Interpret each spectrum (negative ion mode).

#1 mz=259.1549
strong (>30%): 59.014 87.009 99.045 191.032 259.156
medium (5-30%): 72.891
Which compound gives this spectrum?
The ion is C13H23O5-. Estimated probability 0.96. It comes off at 1031 s. Collision energy 30.
Annotated peaks: 59.014 C2H3O2-; 87.009 C3H3O3- loss of C10H20O2; 99.045 C5H7O2- loss of C8H16O3; 259.156 C13H23O5- precursor

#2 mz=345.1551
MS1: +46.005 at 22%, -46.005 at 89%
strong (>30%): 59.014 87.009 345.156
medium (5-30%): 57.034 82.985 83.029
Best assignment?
The ion is C16H25O8-. Estimated probability 0.93. It comes off at 1033 s. Collision energy 30.
Annotated peaks: 57.034 C3H5O-; 59.014 C2H3O2-; 87.009 C3H3O3-; 345.156 C16H25O8- precursor

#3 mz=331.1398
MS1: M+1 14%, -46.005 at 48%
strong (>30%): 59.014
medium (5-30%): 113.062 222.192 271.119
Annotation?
The ion is C15H23O8-. Estimated probability 0.99. It comes off at 1034 s. Collision energy 30.
Annotated peaks: 59.014 C2H3O2-; 113.062 C6H9O2-; 271.119 C13H19O6- loss of C2H4O2

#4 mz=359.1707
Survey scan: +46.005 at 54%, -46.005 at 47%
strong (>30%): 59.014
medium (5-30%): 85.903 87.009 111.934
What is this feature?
The ion is C17H27O8-. Estimated probability 0.93. It comes off at 1034 s. Collision energy 30.
Annotated peaks: 59.014 C2H3O2-; 87.009 C3H3O3-

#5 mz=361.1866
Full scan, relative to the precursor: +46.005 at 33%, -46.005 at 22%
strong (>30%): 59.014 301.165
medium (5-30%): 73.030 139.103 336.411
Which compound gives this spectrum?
The ion is C17H29O8-. Estimated probability 0.99. It comes off at 1034 s. Collision energy 30.
Annotated peaks: 59.014 C2H3O2-; 73.030 C3H5O2-; 301.165 C15H25O6- loss of C2H4O2

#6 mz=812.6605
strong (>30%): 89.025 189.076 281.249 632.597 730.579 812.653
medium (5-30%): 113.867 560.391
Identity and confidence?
The ion is C47H90NO9-. This ion alone may not settle the call. Estimated probability 0.90. It comes off at 1036 s. Collision energy 30.
Annotated peaks: 89.025 C3H5O3-; 189.076 C8H13O5-; 281.249 C18H33O2-; 632.597 C41H78NO3- loss of C6H12O6; 812.653 C47H90NO9- precursor

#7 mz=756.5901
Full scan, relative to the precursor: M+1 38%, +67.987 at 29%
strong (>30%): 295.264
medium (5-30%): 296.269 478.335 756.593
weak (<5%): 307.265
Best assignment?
C43H83NO7P-; most likely C43H84NO7P as [M-H]-. No structure assigned. Estimated probability 0.97. It comes off at 1036 s. Collision energy 30.
Annotated peaks: 295.264 C19H35O2-; 756.593 C43H83NO7P- precursor

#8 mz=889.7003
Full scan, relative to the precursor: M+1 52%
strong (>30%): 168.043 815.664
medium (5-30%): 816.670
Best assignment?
[M+CH3COO]- of SM 42:1;O3, C47H95N2O7P. Estimated probability 0.96. It comes off at 1037 s. Collision energy 30.
Annotated peaks: 168.043 C4H11NO4P-; 815.664 C46H92N2O7P- loss of C3H6O2

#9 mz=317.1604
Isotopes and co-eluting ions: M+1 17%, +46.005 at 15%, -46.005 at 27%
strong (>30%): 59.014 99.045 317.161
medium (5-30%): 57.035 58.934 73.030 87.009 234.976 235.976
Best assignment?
The ion is C15H25O7-. Estimated probability 0.92. It comes off at 1037 s. Collision energy 30.
Annotated peaks: 57.035 C3H5O-; 59.014 C2H3O2-; 73.030 C3H5O2-; 87.009 C3H3O3-; 99.045 C5H7O2-; 317.161 C15H25O7- precursor

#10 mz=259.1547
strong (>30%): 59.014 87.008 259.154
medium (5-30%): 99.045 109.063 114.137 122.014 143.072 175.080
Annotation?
The ion is C13H23O5-. Estimated probability 1.00. It comes off at 1037 s. Collision energy 30.
Annotated peaks: 59.014 C2H3O2-; 87.008 C3H3O3- loss of C10H20O2; 99.045 C5H7O2- loss of C8H16O3; 259.154 C13H23O5- precursor

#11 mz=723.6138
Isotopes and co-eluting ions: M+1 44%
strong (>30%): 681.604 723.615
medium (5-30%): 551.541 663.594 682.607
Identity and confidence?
The ion is C44H83O7-. Estimated probability 0.99. It comes off at 1038 s. Collision energy 30.
Annotated peaks: 551.541 C36H71O3- loss of C8H12O4; 663.594 C42H79O5- loss of C2H4O2; 681.604 C42H81O6- loss of C2H2O; 723.615 C44H83O7- precursor

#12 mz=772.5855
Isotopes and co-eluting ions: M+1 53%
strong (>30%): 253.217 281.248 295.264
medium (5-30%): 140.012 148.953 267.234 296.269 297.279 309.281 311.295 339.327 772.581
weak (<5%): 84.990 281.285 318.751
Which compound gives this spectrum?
phosphatidylethanolamine; PE 38:1; C43H84NO8P; [M-H]-. Sum composition; the individual chains are not resolved. It comes off at 1038 s. Collision energy 30.
Annotated peaks: 140.012 C2H7NO4P-; 148.953 C2NO5P-•; 253.217 C16H29O2-; 281.248 C18H33O2-; 281.285 C19H37O-; 295.264 C19H35O2-; 297.279 C19H37O2-; 311.295 C20H39O2-; 339.327 C22H43O2-; 772.581 C43H83NO8P- precursor

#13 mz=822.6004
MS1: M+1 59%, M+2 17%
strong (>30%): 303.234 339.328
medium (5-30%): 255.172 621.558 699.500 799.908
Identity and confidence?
[M-H]- of PE 42:4, C47H86NO8P. Estimated probability 0.91. It comes off at 1039 s. Collision energy 30.
Annotated peaks: 255.172 C11H28O4P-; 339.328 C22H43O2-; 621.558 C36H78O5P-

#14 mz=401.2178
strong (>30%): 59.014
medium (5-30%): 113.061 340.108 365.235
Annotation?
The ion is C20H33O8-. Estimated probability 0.90. It comes off at 1039 s. Collision energy 30.
Annotated peaks: 59.014 C2H3O2-; 113.061 C6H9O2-

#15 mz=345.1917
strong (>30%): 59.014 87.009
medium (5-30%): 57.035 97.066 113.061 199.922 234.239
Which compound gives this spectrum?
The ion is C17H29O7-. Estimated probability 0.98. It comes off at 1039 s. Collision energy 30.
Annotated peaks: 57.035 C3H5O-; 59.014 C2H3O2-; 87.009 C3H3O3-; 97.066 C6H9O-; 113.061 C6H9O2-

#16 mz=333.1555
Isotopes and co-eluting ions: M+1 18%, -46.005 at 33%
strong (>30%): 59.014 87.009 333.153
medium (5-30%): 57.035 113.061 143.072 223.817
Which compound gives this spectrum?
The ion is C15H25O8-. Estimated probability 0.98. It comes off at 1040 s. Collision energy 30.
Annotated peaks: 57.035 C3H5O-; 59.014 C2H3O2-; 87.009 C3H3O3-; 113.061 C6H9O2-; 143.072 C7H11O3- loss of C8H14O5; 333.153 C15H25O8- precursor

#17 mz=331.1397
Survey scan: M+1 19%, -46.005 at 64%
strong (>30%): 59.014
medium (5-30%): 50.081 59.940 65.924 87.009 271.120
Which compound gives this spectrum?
The ion is C15H23O8-. Estimated probability 0.99. It comes off at 1040 s. Collision energy 30.
Annotated peaks: 59.014 C2H3O2-; 87.009 C3H3O3-

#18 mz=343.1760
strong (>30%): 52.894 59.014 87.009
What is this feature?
The ion is C17H27O7-. Estimated probability 0.91. It comes off at 1040 s. Collision energy 30.
Annotated peaks: 59.014 C2H3O2-; 87.009 C3H3O3-

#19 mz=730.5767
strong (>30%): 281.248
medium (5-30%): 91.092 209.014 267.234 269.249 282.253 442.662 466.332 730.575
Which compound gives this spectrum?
C41H81NO7P-; most likely C41H82NO7P as [M-H]-. No structure assigned. Estimated probability 0.96. It comes off at 1040 s. Collision energy 30.
Annotated peaks: 269.249 C17H33O2-; 281.248 C18H33O2-; 730.575 C41H81NO7P- precursor

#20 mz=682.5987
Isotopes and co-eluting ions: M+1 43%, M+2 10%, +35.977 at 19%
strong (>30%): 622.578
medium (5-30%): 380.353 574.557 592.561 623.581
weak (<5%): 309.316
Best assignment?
The ion is C41H80NO6-. Estimated probability 1.00. It comes off at 1041 s. Collision energy 30.
Annotated peaks: 309.316 C21H41O-; 380.353 C24H46NO2-; 574.557 C38H72NO2- loss of C3H8O4; 622.578 C39H76NO4- loss of C2H4O2

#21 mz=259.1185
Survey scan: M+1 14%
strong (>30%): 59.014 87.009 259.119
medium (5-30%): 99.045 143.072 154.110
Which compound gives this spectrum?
The ion is C12H19O6-. Estimated probability 1.00. It comes off at 1041 s. Collision energy 30.
Annotated peaks: 59.014 C2H3O2-; 87.009 C3H3O3- loss of C9H16O3; 99.045 C5H7O2- loss of C7H12O4; 143.072 C7H11O3- loss of C5H8O3; 259.119 C12H19O6- precursor

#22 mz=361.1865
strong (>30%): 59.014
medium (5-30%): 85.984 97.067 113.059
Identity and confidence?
The ion is C17H29O8-. Estimated probability 0.94. It comes off at 1042 s. Collision energy 30.
Annotated peaks: 59.014 C2H3O2-; 97.067 C6H9O-

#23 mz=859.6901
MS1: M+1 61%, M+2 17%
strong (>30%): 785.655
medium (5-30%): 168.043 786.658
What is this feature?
[M+CH3COO]- of SM 41:1;O2, C46H93N2O6P. Estimated probability 0.97. It comes off at 1043 s. Collision energy 30.
Annotated peaks: 168.043 C4H11NO4P-; 785.655 C45H90N2O6P- loss of C3H6O2

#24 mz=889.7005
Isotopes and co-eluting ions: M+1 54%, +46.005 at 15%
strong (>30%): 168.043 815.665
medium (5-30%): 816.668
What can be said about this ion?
[M+CH3COO]- of SM 42:1;O3, C47H95N2O7P. Estimated probability 0.96. It comes off at 1043 s. Collision energy 30.
Annotated peaks: 168.043 C4H11NO4P-; 815.665 C46H92N2O7P- loss of C3H6O2

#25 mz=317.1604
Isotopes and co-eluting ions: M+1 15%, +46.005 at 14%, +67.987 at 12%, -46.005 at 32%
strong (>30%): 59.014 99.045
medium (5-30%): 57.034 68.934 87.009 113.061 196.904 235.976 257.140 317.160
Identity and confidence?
The ion is C15H25O7-. Estimated probability 0.92. It comes off at 1043 s. Collision energy 30.
Annotated peaks: 57.034 C3H5O-; 59.014 C2H3O2-; 87.009 C3H3O3-; 99.045 C5H7O2-; 113.061 C6H9O2-; 257.140 C13H21O5- loss of C2H4O2; 317.160 C15H25O7- precursor

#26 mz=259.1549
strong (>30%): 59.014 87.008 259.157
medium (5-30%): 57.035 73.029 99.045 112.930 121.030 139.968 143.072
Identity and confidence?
The ion is C13H23O5-. Estimated probability 1.00. It comes off at 1043 s. Collision energy 30.
Annotated peaks: 57.035 C3H5O-; 59.014 C2H3O2-; 73.029 C3H5O2- loss of C10H18O3; 87.008 C3H3O3- loss of C10H20O2; 99.045 C5H7O2- loss of C8H16O3; 121.030 C7H5O2- loss of C6H18O3; 143.072 C7H11O3- loss of C6H12O2; 259.157 C13H23O5- precursor

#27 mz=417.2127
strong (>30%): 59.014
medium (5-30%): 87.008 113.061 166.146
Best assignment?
The ion is C20H33O9-. Estimated probability 0.97. It comes off at 1044 s. Collision energy 30.
Annotated peaks: 59.014 C2H3O2-; 87.008 C3H3O3-; 113.061 C6H9O2-

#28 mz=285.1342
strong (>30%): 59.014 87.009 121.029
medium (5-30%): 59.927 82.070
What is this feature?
The ion is C14H21O6-. Estimated probability 0.98. It comes off at 1045 s. Collision energy 30.
Annotated peaks: 59.014 C2H3O2-; 87.009 C3H3O3- loss of C11H18O3; 121.029 C7H5O2- loss of C7H16O4

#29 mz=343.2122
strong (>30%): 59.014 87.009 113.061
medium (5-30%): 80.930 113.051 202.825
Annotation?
The ion is C18H31O6-. Estimated probability 0.99. It comes off at 1045 s. Collision energy 30.
Annotated peaks: 59.014 C2H3O2-; 87.009 C3H3O3-; 113.061 C6H9O2-

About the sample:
Organism: Caenorhabditis elegans
Mass spectrometer: Thermo Orbitrap ID-X Tribrid
Medium: NGM plates with OP50, 51 mM NaCl
Method: negative mode lipidomics, C18
Genotype: osm-8(dr170) mutant
Material: whole worms (day 1 adults)
Time: day 1 adult
This injection: sample source: C.Elegans tissue
Data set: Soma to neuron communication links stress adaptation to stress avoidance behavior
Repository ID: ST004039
